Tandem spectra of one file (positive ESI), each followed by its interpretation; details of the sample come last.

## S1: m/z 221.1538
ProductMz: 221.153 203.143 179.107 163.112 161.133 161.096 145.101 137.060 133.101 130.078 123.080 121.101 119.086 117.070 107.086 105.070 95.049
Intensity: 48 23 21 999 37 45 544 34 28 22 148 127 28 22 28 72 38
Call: The ion is C14H21O2+. RT = 7.6 min.
Peak assignments: 105.070: C8H9+ | 145.101: C11H13+ (C3H8O2 lost) | 161.096: C11H13O+ (C3H8O lost) | 163.112: C11H15O+ (C3H6O lost) | 221.153: precursor

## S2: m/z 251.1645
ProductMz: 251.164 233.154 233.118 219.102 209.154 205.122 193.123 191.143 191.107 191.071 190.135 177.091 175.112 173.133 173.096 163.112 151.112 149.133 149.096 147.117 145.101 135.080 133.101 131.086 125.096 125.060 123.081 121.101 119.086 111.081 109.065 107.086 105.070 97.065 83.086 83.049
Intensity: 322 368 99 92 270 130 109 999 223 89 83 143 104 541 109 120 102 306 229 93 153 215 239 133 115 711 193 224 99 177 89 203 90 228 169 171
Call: C15H23O3+; most likely C15H22O3 as [M+H]+. No structure assigned. RT = 7.4 min.
Peak assignments: 83.049: C5H7O+ | 83.086: C6H11+ | 97.065: C6H9O+ | 105.070: C8H9+ | 107.086: C8H11+ | 109.065: C7H9O+ | 111.081: C7H11O+ | 119.086: C9H11+ | 125.060: C7H9O2+ | 125.096: C8H13O+ | 131.086: C10H11+ | 133.101: C10H13+ | 135.080: C9H11O+ | 145.101: C11H13+ | 147.117: C11H15+ | 149.096: C10H13O+ | 149.133: C11H17+ | 151.112: C10H15O+ | 163.112: C11H15O+ (C4H8O2 lost) | 173.096: C12H13O+ (C3H10O2 lost) | 173.133: C13H17+ (C2H6O3 lost) | 175.112: C12H15O+ (C3H8O2 lost) | 177.091: C11H13O2+ (C4H10O lost) | 191.107: C12H15O2+ (C3H8O lost) | 191.143: C13H19O+ (C2H4O2 lost) | 193.123: C12H17O2+ (C3H6O lost) | 205.122: C13H17O2+ (C2H6O lost) | 209.154: C13H21O2+ (C2H2O lost) | 233.154: C15H21O2+ (H2O lost) | 251.164: precursor

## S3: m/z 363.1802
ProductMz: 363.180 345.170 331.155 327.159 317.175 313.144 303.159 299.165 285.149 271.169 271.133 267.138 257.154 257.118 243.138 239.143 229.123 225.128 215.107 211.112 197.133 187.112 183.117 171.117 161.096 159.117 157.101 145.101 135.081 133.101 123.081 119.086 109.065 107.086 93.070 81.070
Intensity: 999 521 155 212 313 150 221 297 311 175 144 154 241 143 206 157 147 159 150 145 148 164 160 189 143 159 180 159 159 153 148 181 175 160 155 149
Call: C20H27O6+; most likely C20H26O6 as [M+H]+. No structure assigned. RT = 7.7 min.
Peak assignments: 81.070: C6H9+ | 93.070: C7H9+ | 107.086: C8H11+ | 109.065: C7H9O+ | 119.086: C9H11+ | 133.101: C10H13+ | 135.081: C9H11O+ | 145.101: C11H13+ | 157.101: C12H13+ | 159.117: C12H15+ | 161.096: C11H13O+ | 171.117: C13H15+ | 183.117: C14H15+ | 187.112: C13H15O+ | 197.133: C15H17+ | 211.112: C15H15O+ | 215.107: C14H15O2+ | 225.128: C16H17O+ | 229.123: C15H17O2+ | 239.143: C17H19O+ | 243.138: C16H19O2+ | 257.118: C16H17O3+ | 257.154: C17H21O2+ | 267.138: C18H19O2+ (C2H8O4 lost) | 271.133: C17H19O3+ (C3H8O3 lost) | 271.169: C18H23O2+ (C2H4O4 lost) | 285.149: C18H21O3+ (C2H6O3 lost) | 299.165: C19H23O3+ (CH2O2 + H2O lost) | 303.159: C18H23O4+ (C2H4O2 lost) | 313.144: C19H21O4+ (CH6O2 lost) | 317.175: C19H25O4+ (CH2O2 lost) | 327.159: C20H23O4+ (2 H2O lost) | 331.155: C19H23O5+ (CH4O lost) | 345.170: C20H25O5+ (H2O lost) | 363.180: precursor

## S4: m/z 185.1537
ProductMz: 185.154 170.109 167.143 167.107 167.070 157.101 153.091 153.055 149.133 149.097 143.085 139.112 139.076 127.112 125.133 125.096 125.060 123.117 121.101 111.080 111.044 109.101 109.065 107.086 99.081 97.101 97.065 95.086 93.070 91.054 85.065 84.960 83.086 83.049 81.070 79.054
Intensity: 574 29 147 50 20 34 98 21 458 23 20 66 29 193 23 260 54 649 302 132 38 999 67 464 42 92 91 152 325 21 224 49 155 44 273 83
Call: C11H21O2+; most likely C11H20O2 as [M+H]+. No structure assigned. RT = 7.6 min.
Peak assignments: 79.054: C6H7+ | 81.070: C6H9+ | 83.049: C5H7O+ | 83.086: C6H11+ | 85.065: C5H9O+ | 93.070: C7H9+ (C4H12O2 lost) | 95.086: C7H11+ (C4H10O2 lost) | 97.065: C6H9O+ (C5H12O lost) | 97.101: C7H13+ (C4H8O2 lost) | 99.081: C6H11O+ (C5H10O lost) | 107.086: C8H11+ (C3H10O2 lost) | 109.101: C8H13+ (C3H8O2 lost) | 111.080: C7H11O+ (C4H10O lost) | 123.117: C9H15+ (C2H6O2 lost) | 125.096: C8H13O+ (C3H8O lost) | 127.112: C8H15O+ (C3H6O lost) | 139.112: C9H15O+ (C2H6O lost) | 149.133: C11H17+ (2 H2O lost) | 167.143: C11H19O+ (H2O lost) | 185.154: precursor

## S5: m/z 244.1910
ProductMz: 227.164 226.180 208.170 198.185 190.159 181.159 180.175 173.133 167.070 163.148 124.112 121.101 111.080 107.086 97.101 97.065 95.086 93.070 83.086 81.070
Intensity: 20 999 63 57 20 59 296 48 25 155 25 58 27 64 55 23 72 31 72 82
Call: C13H26NO3+; most likely C13H25NO3 as [M+H]+. No structure assigned. RT = 7.4 min.
Peak assignments: 81.070: C6H9+ | 83.086: C6H11+ | 95.086: C7H11+ | 97.101: C7H13+ | 107.086: C8H11+ | 163.148: C12H19+ (CH7NO3 lost) | 173.133: C13H17+ (H9NO3 lost) | 180.175: C12H22N+ (CH2O2 + H2O lost) | 181.159: C12H21O+ (CH5NO2 lost) | 198.185: C12H24NO+ (CH2O2 lost) | 208.170: C13H22NO+ (2 H2O lost) | 226.180: C13H24NO2+ (H2O lost)
Candidates for C13H25NO3 [M+H]+, with the chance of each: 0.21 13-amino-13-oxotridecanoic acid, NC(=O)CCCCCCCCCCCC(=O)O (in silico) | 0.79 other

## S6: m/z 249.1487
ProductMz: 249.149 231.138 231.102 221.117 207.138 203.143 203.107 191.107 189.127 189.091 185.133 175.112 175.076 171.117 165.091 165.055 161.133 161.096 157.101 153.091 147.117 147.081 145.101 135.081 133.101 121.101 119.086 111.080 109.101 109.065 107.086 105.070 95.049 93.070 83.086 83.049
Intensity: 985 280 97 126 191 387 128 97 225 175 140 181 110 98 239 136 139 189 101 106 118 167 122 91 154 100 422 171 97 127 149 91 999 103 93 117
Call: C15H21O3+; most likely C15H20O3 as [M+H]+. No structure assigned. RT = 7.6 min.
Peak assignments: 83.049: C5H7O+ | 83.086: C6H11+ | 93.070: C7H9+ | 95.049: C6H7O+ | 105.070: C8H9+ | 107.086: C8H11+ | 109.065: C7H9O+ | 109.101: C8H13+ | 111.080: C7H11O+ | 119.086: C9H11+ | 133.101: C10H13+ | 135.081: C9H11O+ | 145.101: C11H13+ | 147.081: C10H11O+ | 147.117: C11H15+ | 153.091: C9H13O2+ (C6H8O lost) | 157.101: C12H13+ (C3H8O3 lost) | 161.096: C11H13O+ (C4H8O2 lost) | 161.133: C12H17+ (C3H4O3 lost) | 165.055: C9H9O3+ (C6H12 lost) | 165.091: C10H13O2+ (C5H8O lost) | 171.117: C13H15+ (C2H6O3 lost) | 175.076: C11H11O2+ (C4H10O lost) | 175.112: C12H15O+ (C3H6O2 lost) | 185.133: C14H17+ (CH2O2 + H2O lost) | 189.091: C12H13O2+ (C3H8O lost) | 189.127: C13H17O+ (C2H4O2 lost) | 191.107: C12H15O2+ (C3H6O lost) | 203.107: C13H15O2+ (C2H6O lost) | 203.143: C14H19O+ (CH2O2 lost) | 207.138: C13H19O2+ (C2H2O lost) | 221.117: C13H17O3+ (C2H4 lost) | 231.138: C15H19O2+ (H2O lost) | 249.149: precursor

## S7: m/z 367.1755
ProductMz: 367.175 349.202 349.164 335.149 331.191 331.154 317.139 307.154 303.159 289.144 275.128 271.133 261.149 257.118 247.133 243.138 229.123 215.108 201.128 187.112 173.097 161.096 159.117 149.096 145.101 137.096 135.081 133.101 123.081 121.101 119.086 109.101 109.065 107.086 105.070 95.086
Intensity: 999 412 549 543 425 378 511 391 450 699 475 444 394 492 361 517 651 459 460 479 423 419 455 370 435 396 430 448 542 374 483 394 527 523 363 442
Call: The ion is C19H27O7+. RT = 7.7 min.
Peak assignments: 95.086: C7H11+ | 105.070: C8H9+ | 107.086: C8H11+ | 109.065: C7H9O+ | 109.101: C8H13+ | 119.086: C9H11+ | 133.101: C10H13+ | 135.081: C9H11O+ | 137.096: C9H13O+ | 145.101: C11H13+ | 149.096: C10H13O+ | 159.117: C12H15+ | 161.096: C11H13O+ | 173.097: C12H13O+ | 187.112: C13H15O+ | 201.128: C14H17O+ | 215.108: C14H15O2+ | 229.123: C15H17O2+ | 243.138: C16H19O2+ | 247.133: C15H19O3+ | 257.118: C16H17O3+ | 261.149: C16H21O3+ | 271.133: C17H19O3+ (C2H8O4 lost) | 275.128: C16H19O4+ (C3H8O3 lost) | 289.144: C17H21O4+ (C2H6O3 lost) | 303.159: C18H23O4+ (CH2O2 + H2O lost) | 307.154: C17H23O5+ (C2H4O2 lost) | 317.139: C18H21O5+ (CH6O2 lost) | 331.154: C19H23O5+ (2 H2O lost) | 335.149: C18H23O6+ (CH4O lost) | 349.164: C19H25O6+ (H2O lost) | 367.175: precursor

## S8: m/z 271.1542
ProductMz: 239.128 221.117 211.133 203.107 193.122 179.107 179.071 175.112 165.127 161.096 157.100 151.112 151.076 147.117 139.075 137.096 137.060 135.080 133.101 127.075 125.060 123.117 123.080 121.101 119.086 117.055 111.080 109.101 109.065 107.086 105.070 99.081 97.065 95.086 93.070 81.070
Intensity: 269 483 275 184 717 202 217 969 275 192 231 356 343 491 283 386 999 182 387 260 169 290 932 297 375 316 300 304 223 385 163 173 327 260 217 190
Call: The ion is C14H23O5+. RT = 7.6 min.
Peak assignments: 81.070: C6H9+ | 93.070: C7H9+ | 95.086: C7H11+ | 97.065: C6H9O+ | 99.081: C6H11O+ | 105.070: C8H9+ | 107.086: C8H11+ | 109.065: C7H9O+ | 109.101: C8H13+ | 111.080: C7H11O+ | 117.055: C5H9O3+ | 119.086: C9H11+ | 123.117: C9H15+ | 125.060: C7H9O2+ | 127.075: C7H11O2+ | 133.101: C10H13+ | 135.080: C9H11O+ | 137.060: C8H9O2+ | 137.096: C9H13O+ | 139.075: C8H11O2+ | 147.117: C11H15+ | 151.076: C9H11O2+ | 151.112: C10H15O+ | 161.096: C11H13O+ | 165.127: C11H17O+ | 175.112: C12H15O+ (C2H8O4 lost) | 179.107: C11H15O2+ (C3H8O3 lost) | 193.122: C12H17O2+ (C2H6O3 lost) | 203.107: C13H15O2+ (CH8O3 lost) | 211.133: C12H19O3+ (C2H4O2 lost) | 221.117: C13H17O3+ (CH6O2 lost) | 239.128: C13H19O4+ (CH4O lost)

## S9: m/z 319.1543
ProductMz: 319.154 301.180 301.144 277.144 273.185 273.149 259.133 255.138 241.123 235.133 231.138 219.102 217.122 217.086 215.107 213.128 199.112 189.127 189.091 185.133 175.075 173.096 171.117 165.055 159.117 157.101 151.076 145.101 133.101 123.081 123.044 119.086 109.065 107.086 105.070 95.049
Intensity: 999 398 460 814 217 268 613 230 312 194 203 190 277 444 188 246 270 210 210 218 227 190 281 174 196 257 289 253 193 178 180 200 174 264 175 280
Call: The ion is C18H23O5+. RT = 7.5 min.
Peak assignments: 95.049: C6H7O+ | 105.070: C8H9+ | 107.086: C8H11+ | 109.065: C7H9O+ | 119.086: C9H11+ | 123.044: C7H7O2+ | 133.101: C10H13+ | 145.101: C11H13+ | 151.076: C9H11O2+ | 157.101: C12H13+ | 159.117: C12H15+ | 165.055: C9H9O3+ | 171.117: C13H15+ | 173.096: C12H13O+ | 175.075: C11H11O2+ | 185.133: C14H17+ | 189.091: C12H13O2+ | 189.127: C13H17O+ | 199.112: C14H15O+ | 213.128: C15H17O+ | 215.107: C14H15O2+ | 217.086: C13H13O3+ | 217.122: C14H17O2+ | 219.102: C13H15O3+ | 231.138: C15H19O2+ (C3H4O3 lost) | 235.133: C14H19O3+ (C4H4O2 lost) | 241.123: C16H17O2+ (C2H6O3 lost) | 255.138: C17H19O2+ (CH2O2 + H2O lost) | 259.133: C16H19O3+ (C2H4O2 lost) | 273.149: C17H21O3+ (CH2O2 lost) | 277.144: C16H21O4+ (C2H2O lost) | 301.144: C18H21O4+ (H2O lost) | 319.154: precursor

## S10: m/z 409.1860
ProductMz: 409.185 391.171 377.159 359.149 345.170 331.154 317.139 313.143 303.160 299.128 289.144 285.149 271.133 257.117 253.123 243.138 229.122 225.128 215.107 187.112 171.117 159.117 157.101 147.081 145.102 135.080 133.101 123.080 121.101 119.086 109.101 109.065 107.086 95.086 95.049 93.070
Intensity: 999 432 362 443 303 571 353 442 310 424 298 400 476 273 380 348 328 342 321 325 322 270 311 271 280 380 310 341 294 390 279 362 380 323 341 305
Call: C21H29O8+; most likely C21H28O8 as [M+H]+. No structure assigned. RT = 7.5 min.
Peak assignments: 93.070: C7H9+ | 95.049: C6H7O+ | 95.086: C7H11+ | 107.086: C8H11+ | 109.065: C7H9O+ | 109.101: C8H13+ | 119.086: C9H11+ | 133.101: C10H13+ | 135.080: C9H11O+ | 145.102: C11H13+ | 147.081: C10H11O+ | 157.101: C12H13+ | 159.117: C12H15+ | 171.117: C13H15+ | 187.112: C13H15O+ | 215.107: C14H15O2+ | 225.128: C16H17O+ | 229.122: C15H17O2+ | 243.138: C16H19O2+ | 257.117: C16H17O3+ | 271.133: C17H19O3+ | 285.149: C18H21O3+ | 289.144: C17H21O4+ | 299.128: C18H19O4+ | 303.160: C18H23O4+ | 313.143: C19H21O4+ (C2H8O4 lost) | 317.139: C18H21O5+ (C3H8O3 lost) | 331.154: C19H23O5+ (C2H6O3 lost) | 345.170: C20H25O5+ (CH2O2 + H2O lost) | 359.149: C20H23O6+ (CH6O2 lost) | 377.159: C20H25O7+ (CH4O lost) | 409.185: precursor

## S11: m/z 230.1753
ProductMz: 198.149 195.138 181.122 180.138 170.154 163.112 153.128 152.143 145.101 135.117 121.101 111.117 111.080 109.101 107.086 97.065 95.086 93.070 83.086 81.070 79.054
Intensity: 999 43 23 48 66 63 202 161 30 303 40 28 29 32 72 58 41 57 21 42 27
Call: C12H24NO3+; most likely C12H23NO3 as [M+H]+. No structure assigned. RT = 7.4 min.
Peak assignments: 81.070: C6H9+ | 93.070: C7H9+ | 95.086: C7H11+ | 97.065: C6H9O+ | 107.086: C8H11+ | 135.117: C10H15+ (C2H9NO3 lost) | 152.143: C10H18N+ (C2H6O3 lost) | 153.128: C10H17O+ (C2H7NO2 lost) | 163.112: C11H15O+ (CH9NO2 lost) | 170.154: C10H20NO+ (C2H4O2 lost) | 180.138: C11H18NO+ (CH6O2 lost) | 195.138: C12H19O2+ (H2O + NH3 lost) | 198.149: C11H20NO2+ (CH4O lost)

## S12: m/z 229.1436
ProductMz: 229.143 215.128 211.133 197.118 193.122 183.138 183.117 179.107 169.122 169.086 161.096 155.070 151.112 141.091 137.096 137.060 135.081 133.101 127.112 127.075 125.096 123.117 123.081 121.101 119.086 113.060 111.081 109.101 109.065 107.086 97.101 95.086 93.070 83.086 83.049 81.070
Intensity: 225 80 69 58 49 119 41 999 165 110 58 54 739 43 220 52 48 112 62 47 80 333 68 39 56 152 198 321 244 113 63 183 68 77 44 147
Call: The ion is C12H21O4+. RT = 7.5 min.
Peak assignments: 81.070: C6H9+ | 83.049: C5H7O+ | 83.086: C6H11+ | 93.070: C7H9+ | 95.086: C7H11+ | 97.101: C7H13+ | 107.086: C8H11+ | 109.065: C7H9O+ | 109.101: C8H13+ | 111.081: C7H11O+ | 113.060: C6H9O2+ | 119.086: C9H11+ | 123.117: C9H15+ | 125.096: C8H13O+ | 127.075: C7H11O2+ | 127.112: C8H15O+ | 133.101: C10H13+ (C2H8O4 lost) | 135.081: C9H11O+ (C3H10O3 lost) | 137.096: C9H13O+ (C3H8O3 lost) | 141.091: C8H13O2+ (C4H8O2 lost) | 151.112: C10H15O+ (C2H6O3 lost) | 155.070: C8H11O3+ (C4H10O lost) | 161.096: C11H13O+ (CH8O3 lost) | 169.086: C9H13O3+ (C3H8O lost) | 169.122: C10H17O2+ (C2H4O2 lost) | 179.107: C11H15O2+ (CH6O2 lost) | 183.138: C11H19O2+ (CH2O2 lost) | 193.122: C12H17O2+ (2 H2O lost) | 197.118: C11H17O3+ (CH4O lost) | 211.133: C12H19O3+ (H2O lost) | 215.128: C11H19O4+ (CH2 lost) | 229.143: precursor

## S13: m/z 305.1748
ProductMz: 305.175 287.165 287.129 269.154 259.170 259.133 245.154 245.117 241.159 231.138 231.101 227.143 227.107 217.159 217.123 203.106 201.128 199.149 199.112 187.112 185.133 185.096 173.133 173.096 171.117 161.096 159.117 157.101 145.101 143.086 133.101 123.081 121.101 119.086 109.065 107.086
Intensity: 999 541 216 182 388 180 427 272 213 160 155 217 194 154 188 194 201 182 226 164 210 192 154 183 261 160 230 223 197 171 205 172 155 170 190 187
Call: Level 3: related to the [M+H]+ ion of parthenolide, C=C1C(=O)OC2C1CCC(C)=CCCC1(C)OC21, with +C3H4O (+56.0262 Da). So [M+H]+ of C18H24O4. The link is tentative. RT = 7.5 min.
Peak assignments: 107.086: C8H11+ | 109.065: C7H9O+ | 119.086: C9H11+ | 133.101: C10H13+ | 143.086: C11H11+ | 145.101: C11H13+ | 157.101: C12H13+ | 159.117: C12H15+ | 161.096: C11H13O+ | 171.117: C13H15+ | 173.096: C12H13O+ | 185.096: C13H13O+ | 185.133: C14H17+ | 187.112: C13H15O+ | 199.112: C14H15O+ | 201.128: C14H17O+ | 203.106: C13H15O2+ | 217.123: C14H17O2+ (C4H8O2 lost) | 217.159: C15H21O+ (C3H4O3 lost) | 227.107: C15H15O2+ (C3H10O2 lost) | 227.143: C16H19O+ (C2H6O3 lost) | 231.101: C14H15O3+ (C4H10O lost) | 231.138: C15H19O2+ (C3H6O2 lost) | 241.159: C17H21O+ (CH2O2 + H2O lost) | 245.117: C15H17O3+ (C3H8O lost) | 245.154: C16H21O2+ (C2H4O2 lost) | 259.133: C16H19O3+ (C2H6O lost) | 259.170: C17H23O2+ (CH2O2 lost) | 269.154: C18H21O2+ (2 H2O lost) | 287.165: C18H23O3+ (H2O lost) | 305.175: precursor

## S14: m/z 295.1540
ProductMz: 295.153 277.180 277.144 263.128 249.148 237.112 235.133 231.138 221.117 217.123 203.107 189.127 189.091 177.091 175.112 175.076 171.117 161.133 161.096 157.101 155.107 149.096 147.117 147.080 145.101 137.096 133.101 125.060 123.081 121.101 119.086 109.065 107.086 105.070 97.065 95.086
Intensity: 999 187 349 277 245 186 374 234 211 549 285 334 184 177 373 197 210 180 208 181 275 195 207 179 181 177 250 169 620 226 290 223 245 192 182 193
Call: C16H23O5+; most likely C16H22O5 as [M+H]+. No structure assigned. RT = 7.5 min.
Peak assignments: 95.086: C7H11+ | 97.065: C6H9O+ | 105.070: C8H9+ | 107.086: C8H11+ | 109.065: C7H9O+ | 119.086: C9H11+ | 125.060: C7H9O2+ | 133.101: C10H13+ | 137.096: C9H13O+ | 145.101: C11H13+ | 147.080: C10H11O+ | 147.117: C11H15+ | 149.096: C10H13O+ | 155.107: C9H15O2+ | 157.101: C12H13+ | 161.096: C11H13O+ | 161.133: C12H17+ | 171.117: C13H15+ | 175.076: C11H11O2+ | 175.112: C12H15O+ | 177.091: C11H13O2+ | 189.091: C12H13O2+ | 189.127: C13H17O+ | 203.107: C13H15O2+ (C3H8O3 lost) | 217.123: C14H17O2+ (C2H6O3 lost) | 221.117: C13H17O3+ (C3H6O2 lost) | 231.138: C15H19O2+ (CH2O2 + H2O lost) | 235.133: C14H19O3+ (C2H4O2 lost) | 237.112: C13H17O4+ (C3H6O lost) | 249.148: C15H21O3+ (CH2O2 lost) | 263.128: C15H19O4+ (CH4O lost) | 277.144: C16H21O4+ (H2O lost) | 295.153: precursor

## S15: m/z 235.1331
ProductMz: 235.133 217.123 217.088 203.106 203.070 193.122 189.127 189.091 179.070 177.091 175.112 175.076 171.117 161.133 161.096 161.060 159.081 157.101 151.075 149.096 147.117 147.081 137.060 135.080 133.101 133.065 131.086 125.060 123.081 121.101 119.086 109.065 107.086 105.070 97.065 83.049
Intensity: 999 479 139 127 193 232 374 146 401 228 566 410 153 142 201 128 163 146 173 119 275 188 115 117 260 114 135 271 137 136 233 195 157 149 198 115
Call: The ion is C14H19O3+. RT = 7.5 min.
Peak assignments: 83.049: C5H7O+ | 97.065: C6H9O+ | 105.070: C8H9+ | 107.086: C8H11+ | 109.065: C7H9O+ | 119.086: C9H11+ | 125.060: C7H9O2+ | 131.086: C10H11+ | 133.065: C9H9O+ | 133.101: C10H13+ | 135.080: C9H11O+ | 137.060: C8H9O2+ (C6H10O lost) | 147.081: C10H11O+ (C4H8O2 lost) | 147.117: C11H15+ (C3H4O3 lost) | 149.096: C10H13O+ (C4H6O2 lost) | 151.075: C9H11O2+ (C5H8O lost) | 157.101: C12H13+ (C2H6O3 lost) | 159.081: C11H11O+ (C3H8O2 lost) | 161.060: C10H9O2+ (C4H10O lost) | 161.096: C11H13O+ (C3H6O2 lost) | 161.133: C12H17+ (C2H2O3 lost) | 171.117: C13H15+ (CH2O2 + H2O lost) | 175.076: C11H11O2+ (C3H8O lost) | 175.112: C12H15O+ (C2H4O2 lost) | 177.091: C11H13O2+ (C3H6O lost) | 179.070: C10H11O3+ (C4H8 lost) | 189.091: C12H13O2+ (C2H6O lost) | 189.127: C13H17O+ (CH2O2 lost) | 193.122: C12H17O2+ (C2H2O lost) | 203.106: C13H15O2+ (CH4O lost) | 217.123: C14H17O2+ (H2O lost) | 235.133: precursor

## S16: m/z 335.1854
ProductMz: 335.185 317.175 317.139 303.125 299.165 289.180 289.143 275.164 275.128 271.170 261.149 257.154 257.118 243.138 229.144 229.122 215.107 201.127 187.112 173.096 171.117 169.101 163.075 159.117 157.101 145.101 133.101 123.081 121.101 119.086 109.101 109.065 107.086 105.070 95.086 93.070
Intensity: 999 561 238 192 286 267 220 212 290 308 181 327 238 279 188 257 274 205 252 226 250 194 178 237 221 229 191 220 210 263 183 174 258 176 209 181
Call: The ion is C19H27O5+. RT = 7.6 min.
Peak assignments: 93.070: C7H9+ | 95.086: C7H11+ | 105.070: C8H9+ | 107.086: C8H11+ | 109.065: C7H9O+ | 109.101: C8H13+ | 119.086: C9H11+ | 133.101: C10H13+ | 145.101: C11H13+ | 157.101: C12H13+ | 159.117: C12H15+ | 163.075: C10H11O2+ | 169.101: C13H13+ | 171.117: C13H15+ | 173.096: C12H13O+ | 187.112: C13H15O+ | 201.127: C14H17O+ | 215.107: C14H15O2+ | 229.122: C15H17O2+ | 229.144: C12H21O4+ | 243.138: C16H19O2+ (C3H8O3 lost) | 257.118: C16H17O3+ (C3H10O2 lost) | 257.154: C17H21O2+ (C2H6O3 lost) | 261.149: C16H21O3+ (C3H6O2 lost) | 271.170: C18H23O2+ (CH2O2 + H2O lost) | 275.128: C16H19O4+ (C3H8O lost) | 275.164: C17H23O3+ (C2H4O2 lost) | 289.143: C17H21O4+ (C2H6O lost) | 289.180: C18H25O3+ (CH2O2 lost) | 299.165: C19H23O3+ (2 H2O lost) | 317.175: C19H25O4+ (H2O lost) | 335.185: precursor

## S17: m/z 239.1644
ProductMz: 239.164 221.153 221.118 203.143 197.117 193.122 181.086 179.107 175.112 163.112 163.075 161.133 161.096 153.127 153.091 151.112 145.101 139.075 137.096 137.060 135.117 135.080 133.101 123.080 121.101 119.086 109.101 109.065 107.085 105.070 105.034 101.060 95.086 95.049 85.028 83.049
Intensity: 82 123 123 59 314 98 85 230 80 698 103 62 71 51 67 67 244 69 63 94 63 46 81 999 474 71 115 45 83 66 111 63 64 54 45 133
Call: The ion is C14H23O3+. RT = 7.6 min.
Peak assignments: 83.049: C5H7O+ | 85.028: C4H5O2+ | 95.049: C6H7O+ | 95.086: C7H11+ | 101.060: C5H9O2+ | 105.034: C7H5O+ | 105.070: C8H9+ | 107.085: C8H11+ | 109.065: C7H9O+ | 109.101: C8H13+ | 119.086: C9H11+ | 133.101: C10H13+ | 135.080: C9H11O+ | 135.117: C10H15+ | 137.060: C8H9O2+ | 137.096: C9H13O+ | 139.075: C8H11O2+ | 145.101: C11H13+ (C3H10O3 lost) | 151.112: C10H15O+ (C4H8O2 lost) | 153.091: C9H13O2+ (C5H10O lost) | 153.127: C10H17O+ (C4H6O2 lost) | 161.096: C11H13O+ (C3H10O2 lost) | 161.133: C12H17+ (C2H6O3 lost) | 163.112: C11H15O+ (C3H8O2 lost) | 175.112: C12H15O+ (C2H8O2 lost) | 179.107: C11H15O2+ (C3H8O lost) | 181.086: C10H13O3+ (C4H10 lost) | 193.122: C12H17O2+ (C2H6O lost) | 197.117: C11H17O3+ (C3H6 lost) | 203.143: C14H19O+ (2 H2O lost) | 221.153: C14H21O2+ (H2O lost) | 239.164: precursor

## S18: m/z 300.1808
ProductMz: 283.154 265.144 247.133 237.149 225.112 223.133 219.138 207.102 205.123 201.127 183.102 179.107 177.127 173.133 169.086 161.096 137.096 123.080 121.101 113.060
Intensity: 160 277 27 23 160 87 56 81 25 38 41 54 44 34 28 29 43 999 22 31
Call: C15H26NO5+; most likely C15H22O5 as [M+NH4]+. No structure assigned. RT = 7.6 min.
Peak assignments: 137.096: C9H13O+ | 177.127: C12H17O+ | 179.107: C11H15O2+ | 183.102: C10H15O3+ | 207.102: C12H15O3+ (C3H11NO2 lost) | 219.138: C14H19O2+ (CH7NO3 lost) | 223.133: C13H19O3+ (C2H7NO2 lost) | 225.112: C12H17O4+ (C3H9NO lost) | 265.144: C15H21O4+ (H2O + NH3 lost) | 283.154: C15H23O5+ (NH3 lost)
Candidates for C15H22O5 [M+NH4]+, with the chance of each: 0.06 artemisinin, CC1CCC2C(C)C(=O)OC3OC4(C)CCC1C32OO4 | 0.04 CC1CCC2C(C)C(=O)OC3OC4CC1C32OC4(C)O | 0.90 other

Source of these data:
Source given for the study: environmental samples
Mass spectrometer: Q Exactive
Material: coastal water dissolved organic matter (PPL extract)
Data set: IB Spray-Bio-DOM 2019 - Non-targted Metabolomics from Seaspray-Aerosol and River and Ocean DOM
